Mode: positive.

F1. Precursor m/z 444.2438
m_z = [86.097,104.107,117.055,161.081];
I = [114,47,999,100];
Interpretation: Best ion formula, uncertain: C18H38NO11+. Elutes at 5.2 min.
Fragment ions: 117.055 C5H9O3+; 161.081 C7H13O4+

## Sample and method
Species named by the depositors: Lingulodinium
Instrument: Q Exactive
Preparation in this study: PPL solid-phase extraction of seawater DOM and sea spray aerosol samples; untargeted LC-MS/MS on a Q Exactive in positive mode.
Sample metadata: method: positive mode; material: seawater dissolved organic matter (PPL extracted); setting: coastal pier, red tide bloom
Data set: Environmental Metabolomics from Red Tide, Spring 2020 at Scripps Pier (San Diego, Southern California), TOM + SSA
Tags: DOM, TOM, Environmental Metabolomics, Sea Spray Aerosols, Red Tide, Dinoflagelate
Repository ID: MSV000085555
